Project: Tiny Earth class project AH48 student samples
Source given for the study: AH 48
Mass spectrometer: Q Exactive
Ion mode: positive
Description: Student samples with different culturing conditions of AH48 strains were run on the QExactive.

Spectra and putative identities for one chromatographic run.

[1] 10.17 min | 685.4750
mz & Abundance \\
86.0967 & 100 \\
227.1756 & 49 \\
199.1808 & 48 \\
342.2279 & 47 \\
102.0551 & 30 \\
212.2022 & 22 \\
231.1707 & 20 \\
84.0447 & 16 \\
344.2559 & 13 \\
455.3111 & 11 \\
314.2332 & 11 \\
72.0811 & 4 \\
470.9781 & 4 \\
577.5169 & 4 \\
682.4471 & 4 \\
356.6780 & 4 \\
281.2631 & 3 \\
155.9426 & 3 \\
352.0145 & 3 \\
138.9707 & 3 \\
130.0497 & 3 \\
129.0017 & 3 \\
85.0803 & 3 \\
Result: C35H65N4O9+; most likely C35H64N4O9 as [M+H]+. No structure assigned. (p = 0.99).
Peaks: 455.3111: C24H43N2O6+ | 344.2559: C17H34N3O4+ | 342.2279: C18H32NO5+ | 314.2332: C17H32NO4+ | 231.1707: C11H23N2O3+ | 227.1756: C12H23N2O2+ | 212.2022: C13H26NO+ | 199.1808: C11H23N2O+ | 102.0551: C4H8NO2+ | 86.0967: C5H12N+ | 84.0447: C4H6NO+ | 72.0811: C4H10N+

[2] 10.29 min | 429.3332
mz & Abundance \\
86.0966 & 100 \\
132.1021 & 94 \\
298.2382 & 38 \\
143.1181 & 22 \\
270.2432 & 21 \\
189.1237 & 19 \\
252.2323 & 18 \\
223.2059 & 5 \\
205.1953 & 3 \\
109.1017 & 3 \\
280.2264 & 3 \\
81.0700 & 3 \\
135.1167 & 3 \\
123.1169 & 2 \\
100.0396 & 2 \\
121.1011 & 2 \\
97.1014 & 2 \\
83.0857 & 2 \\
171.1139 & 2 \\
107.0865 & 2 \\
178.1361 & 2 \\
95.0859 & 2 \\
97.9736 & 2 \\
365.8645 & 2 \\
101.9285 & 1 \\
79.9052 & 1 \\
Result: C23H45N2O5+; most likely C23H44N2O5 as [M+H]+. No structure assigned. Class: Carboxylic acids and derivatives. (p = 0.99).
Peaks: 298.2382: C17H32NO3+ (loss of C6H13NO2) | 270.2432: C16H32NO2+ (loss of C7H13NO3) | 252.2323: C16H30NO+ (loss of C7H15NO4) | 223.2059: C15H27O+ | 189.1237: C8H17N2O3+ | 143.1181: C7H15N2O+ | 132.1021: C6H14NO2+ | 86.0966: C5H12N+

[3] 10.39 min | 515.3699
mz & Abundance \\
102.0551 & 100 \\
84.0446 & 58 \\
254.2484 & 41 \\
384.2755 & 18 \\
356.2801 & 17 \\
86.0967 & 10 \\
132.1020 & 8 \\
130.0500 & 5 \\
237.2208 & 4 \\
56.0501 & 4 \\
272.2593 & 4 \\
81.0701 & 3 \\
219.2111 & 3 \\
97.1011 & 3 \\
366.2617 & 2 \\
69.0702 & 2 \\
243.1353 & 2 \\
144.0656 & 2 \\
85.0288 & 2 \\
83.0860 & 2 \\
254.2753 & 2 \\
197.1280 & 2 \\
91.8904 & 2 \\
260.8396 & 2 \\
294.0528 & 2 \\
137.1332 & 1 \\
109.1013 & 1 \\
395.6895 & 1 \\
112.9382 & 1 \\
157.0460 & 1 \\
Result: C27H51N2O7+; most likely C27H50N2O7 as [M+H]+. No structure assigned. Class: Carboxylic acids and derivatives. (p = 1.00).
Peaks: 384.2755: C21H38NO5+ (loss of C6H13NO2) | 356.2801: C20H38NO4+ (loss of C7H13NO3) | 254.2484: C16H32NO+ | 237.2208: C16H29O+ | 132.1020: C6H14NO2+ | 130.0500: C5H8NO3+ | 102.0551: C4H8NO2+ | 86.0967: C5H12N+ | 84.0446: C4H6NO+ | 56.0501: C3H6N+
Candidates for C27H50N2O7 [M+H]+, with the chance of each: CCCCCCCCCCCCCC(O)CC(=O)NC(CCC(=O)O)C(=O)NC(CC(C)C)C(=O)O (in silico), p=0.06 | CCCCCCCCCCCCCC(O)CC(=O)NC(CCC(=O)O)C(=O)NC(C(=O)O)C(C)CC (in silico), p=0.05 | other, p=0.89

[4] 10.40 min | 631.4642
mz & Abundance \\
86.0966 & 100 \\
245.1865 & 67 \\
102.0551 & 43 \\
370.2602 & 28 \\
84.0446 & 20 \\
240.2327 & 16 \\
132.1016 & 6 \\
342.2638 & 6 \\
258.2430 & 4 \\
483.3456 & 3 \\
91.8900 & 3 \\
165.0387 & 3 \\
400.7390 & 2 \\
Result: C32H63N4O8+; most likely C32H59N3O8 as [M+NH4]+. No structure assigned. (p = 0.93).
Peaks: 370.2602: C20H36NO5+ | 342.2638: C19H36NO4+ | 258.2430: C15H32NO2+ | 245.1865: C12H25N2O3+ | 240.2327: C15H30NO+ | 132.1016: C6H14NO2+ | 102.0551: C4H8NO2+ | 86.0966: C5H12N+ | 84.0446: C4H6NO+

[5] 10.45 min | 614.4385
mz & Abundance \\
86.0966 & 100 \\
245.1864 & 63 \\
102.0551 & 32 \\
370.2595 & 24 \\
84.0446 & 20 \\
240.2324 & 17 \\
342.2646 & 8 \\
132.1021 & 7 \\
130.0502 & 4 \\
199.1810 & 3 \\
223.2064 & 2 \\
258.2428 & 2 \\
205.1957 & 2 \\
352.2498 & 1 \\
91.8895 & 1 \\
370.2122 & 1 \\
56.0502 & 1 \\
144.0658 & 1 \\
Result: C32H60N3O8+; most likely C32H59N3O8 as [M+H]+. No structure assigned. (p = 0.99).
Peaks: 370.2595: C20H36NO5+ | 342.2646: C19H36NO4+ | 245.1864: C12H25N2O3+ | 240.2324: C15H30NO+ | 132.1021: C6H14NO2+ | 102.0551: C4H8NO2+ | 86.0966: C5H12N+ | 84.0446: C4H6NO+

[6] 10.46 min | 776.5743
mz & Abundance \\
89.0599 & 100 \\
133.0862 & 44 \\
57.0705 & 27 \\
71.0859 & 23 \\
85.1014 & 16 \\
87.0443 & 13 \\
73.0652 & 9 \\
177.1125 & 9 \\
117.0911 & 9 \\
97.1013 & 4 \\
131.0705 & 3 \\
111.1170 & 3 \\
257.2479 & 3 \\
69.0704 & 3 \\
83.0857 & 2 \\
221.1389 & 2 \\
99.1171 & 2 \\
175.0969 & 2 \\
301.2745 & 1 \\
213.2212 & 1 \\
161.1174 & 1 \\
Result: C38H82NO14+; most likely C38H78O14 as [M+NH4]+. No structure assigned. Class: Organooxygen compounds. (p = 0.93).
Peaks: 177.1125: C8H17O4+ | 133.0862: C6H13O3+ | 117.0911: C6H13O2+ | 89.0599: C4H9O2+ | 87.0443: C4H7O2+ | 85.1014: C6H13+ | 73.0652: C4H9O+ | 71.0859: C5H11+ | 57.0705: C4H9+
Candidates for C38H78O14 [M+NH4]+, with the chance of each: CCCCCCCCCCCCOCCOCCOCCOCCOCCOCCOCCOCCOCCOCCOCCOCCOCCO, p=0.47 | other, p=0.53

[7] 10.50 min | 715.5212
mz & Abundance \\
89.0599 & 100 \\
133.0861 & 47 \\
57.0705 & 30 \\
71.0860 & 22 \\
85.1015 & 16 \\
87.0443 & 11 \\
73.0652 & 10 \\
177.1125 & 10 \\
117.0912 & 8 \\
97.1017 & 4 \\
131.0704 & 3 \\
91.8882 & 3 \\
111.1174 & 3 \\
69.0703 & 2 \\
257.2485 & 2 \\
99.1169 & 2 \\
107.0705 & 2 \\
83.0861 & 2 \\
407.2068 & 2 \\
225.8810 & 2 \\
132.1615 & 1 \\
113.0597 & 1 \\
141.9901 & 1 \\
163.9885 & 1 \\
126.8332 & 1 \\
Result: Composition C36H75O13+; not identified further. Class: Organooxygen compounds. (p = 0.97).
Peaks: 177.1125: C8H17O4+ | 133.0861: C6H13O3+ | 117.0912: C6H13O2+ | 97.1017: C7H13+ | 89.0599: C4H9O2+ | 87.0443: C4H7O2+ | 85.1015: C6H13+ | 73.0652: C4H9O+ | 71.0860: C5H11+ | 57.0705: C4H9+

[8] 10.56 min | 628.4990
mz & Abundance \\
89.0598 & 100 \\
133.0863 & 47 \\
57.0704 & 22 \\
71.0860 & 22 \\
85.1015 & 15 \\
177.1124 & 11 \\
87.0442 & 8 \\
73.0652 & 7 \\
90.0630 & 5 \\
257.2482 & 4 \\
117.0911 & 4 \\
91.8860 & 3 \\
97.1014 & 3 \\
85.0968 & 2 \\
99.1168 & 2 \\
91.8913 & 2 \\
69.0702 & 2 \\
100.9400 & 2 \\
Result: C32H70NO10+; most likely C32H66O10 as [M+NH4]+. No structure assigned. Class: Organooxygen compounds. (p = 0.96).
Peaks: 257.2482: C16H33O2+ | 177.1124: C8H17O4+ | 133.0863: C6H13O3+ | 89.0598: C4H9O2+ | 87.0442: C4H7O2+ | 85.1015: C6H13+ | 73.0652: C4H9O+ | 71.0860: C5H11+ | 57.0704: C4H9+
Candidates for C32H66O10 [M+NH4]+, with the chance of each: CCCCCCCCCCCCCCOCCOCCOCCOCCOCCOCCOCCOCCOCCO, p=0.50 | other, p=0.50

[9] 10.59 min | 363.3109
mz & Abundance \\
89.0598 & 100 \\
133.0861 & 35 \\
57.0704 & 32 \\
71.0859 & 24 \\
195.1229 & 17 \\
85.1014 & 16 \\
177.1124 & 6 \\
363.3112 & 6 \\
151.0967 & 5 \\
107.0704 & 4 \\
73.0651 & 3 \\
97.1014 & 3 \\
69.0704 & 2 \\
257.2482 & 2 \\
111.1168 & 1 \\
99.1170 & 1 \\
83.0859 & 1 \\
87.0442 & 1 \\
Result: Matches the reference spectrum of 3,6,9,12-Tetraoxatetracosan-1-ol. Formula C20H42O5, ion [M+H]+, structure C(O)COCCOCCOCCOCCCCCCCCCCCC. Chain, branch and double-bond positions are not determined.
Peaks: 363.3112: precursor | 257.2482: C16H33O2+ (loss of C4H10O3) | 195.1229: C8H19O5+ (loss of C12H24) | 151.0967: C6H15O4+ | 111.1168: C8H15+ | 107.0704: C4H11O3+ | 99.1170: C7H15+ | 97.1014: C7H13+ | 87.0442: C4H7O2+ | 85.1014: C6H13+ | 83.0859: C6H11+ | 73.0651: C4H9O+ | 71.0859: C5H11+ | 69.0704: C5H9+ | 57.0704: C4H9+

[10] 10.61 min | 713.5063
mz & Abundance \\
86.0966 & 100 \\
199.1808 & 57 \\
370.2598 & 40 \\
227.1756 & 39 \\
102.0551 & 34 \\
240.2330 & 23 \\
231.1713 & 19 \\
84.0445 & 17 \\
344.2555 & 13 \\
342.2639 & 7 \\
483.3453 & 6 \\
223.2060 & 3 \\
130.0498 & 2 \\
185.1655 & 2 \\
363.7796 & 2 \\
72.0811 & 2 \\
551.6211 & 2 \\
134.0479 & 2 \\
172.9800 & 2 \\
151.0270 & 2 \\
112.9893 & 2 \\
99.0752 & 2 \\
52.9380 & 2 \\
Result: C37H69N4O9+; most likely C37H68N4O9 as [M+H]+. No structure assigned. Class: Carboxylic acids and derivatives. (p = 0.99).
Peaks: 483.3453: C26H47N2O6+ | 370.2598: C20H36NO5+ | 344.2555: C17H34N3O4+ | 342.2639: C19H36NO4+ | 240.2330: C15H30NO+ | 231.1713: C11H23N2O3+ | 227.1756: C12H23N2O2+ | 199.1808: C11H23N2O+ | 102.0551: C4H8NO2+ | 86.0966: C5H12N+ | 84.0445: C4H6NO+
Candidates for C37H68N4O9 [M+H]+, with the chance of each: Gageotetrin C, CCC(C)CC(C)CCCCC(O)CC(=O)NC(CCC(=O)O)C(=O)NC(CC(C)C)C(=O)NC(CC(C)C)C(=O)NC(CC(C)C)C(=O)O, p=0.06 | CCC(C)CC(C)CCCCCC(O)CC(=O)NC(CCC(=O)O)C(=O)NC(CC(C)C)C(=O)NC(CC(C)C)C(=O)NC(C(=O)O)C(C)C (in silico), p=0.04 | CCC(C)CCCCCCCCC(O)CC(=O)NC(CCC(=O)O)C(=O)NC(CC(C)C)C(=O)NC(CC(C)C)C(=O)NC(C(=O)O)C(C)C (in silico), p=0.03 | other, p=0.87

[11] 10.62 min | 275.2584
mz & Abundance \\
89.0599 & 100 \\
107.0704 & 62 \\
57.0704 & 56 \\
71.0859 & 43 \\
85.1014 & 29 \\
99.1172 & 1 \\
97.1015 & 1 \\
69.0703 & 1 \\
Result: Composition C16H35O3+; not identified further. Class: Organooxygen compounds. (p = 1.00).
Peaks: 107.0704: C4H11O3+ (loss of C12H24) | 85.1014: C6H13+ (loss of C10H22O3) | 71.0859: C5H11+ | 57.0704: C4H9+

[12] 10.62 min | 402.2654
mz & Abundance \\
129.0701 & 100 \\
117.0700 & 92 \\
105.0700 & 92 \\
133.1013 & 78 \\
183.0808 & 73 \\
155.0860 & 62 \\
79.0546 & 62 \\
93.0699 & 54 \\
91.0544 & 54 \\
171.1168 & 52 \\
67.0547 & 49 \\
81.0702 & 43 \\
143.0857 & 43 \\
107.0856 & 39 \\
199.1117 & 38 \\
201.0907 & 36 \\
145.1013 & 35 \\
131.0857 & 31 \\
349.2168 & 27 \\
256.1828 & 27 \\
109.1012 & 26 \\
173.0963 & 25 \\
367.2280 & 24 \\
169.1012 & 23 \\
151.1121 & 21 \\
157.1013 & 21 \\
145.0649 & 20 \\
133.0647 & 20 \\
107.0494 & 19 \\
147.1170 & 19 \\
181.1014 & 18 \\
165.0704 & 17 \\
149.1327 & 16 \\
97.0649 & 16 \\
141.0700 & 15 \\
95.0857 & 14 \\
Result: Composition C24H36NO4+; not identified further. (p = 1.00).
Peaks: 367.2280: C24H31O3+ (loss of H2O + NH3) | 349.2168: C24H29O2+ (loss of 2 H2O + NH3) | 256.1828: C18H24O+• | 201.0907: C13H13O2+ | 199.1117: C14H15O+ | 183.0808: C13H11O+ | 181.1014: C14H13+ | 173.0963: C12H13O+ | 171.1168: C13H15+ | 169.1012: C13H13+ | 165.0704: C13H9+ | 157.1013: C12H13+ | 155.0860: C12H11+ | 151.1121: C10H15O+ | 149.1327: C11H17+ | 147.1170: C11H15+ | 145.1013: C11H13+ | 145.0649: C10H9O+ | 143.0857: C11H11+ | 141.0700: C11H9+ | 133.1013: C10H13+ | 133.0647: C9H9O+ | 131.0857: C10H11+ | 129.0701: C10H9+ | 117.0700: C9H9+ | 109.1012: C8H13+ | 107.0856: C8H11+ | 107.0494: C7H7O+ | 105.0700: C8H9+ | 97.0649: C6H9O+ | 95.0857: C7H11+ | 93.0699: C7H9+ | 91.0544: C7H7+ | 81.0702: C6H9+ | 79.0546: C6H7+ | 67.0547: C5H7+
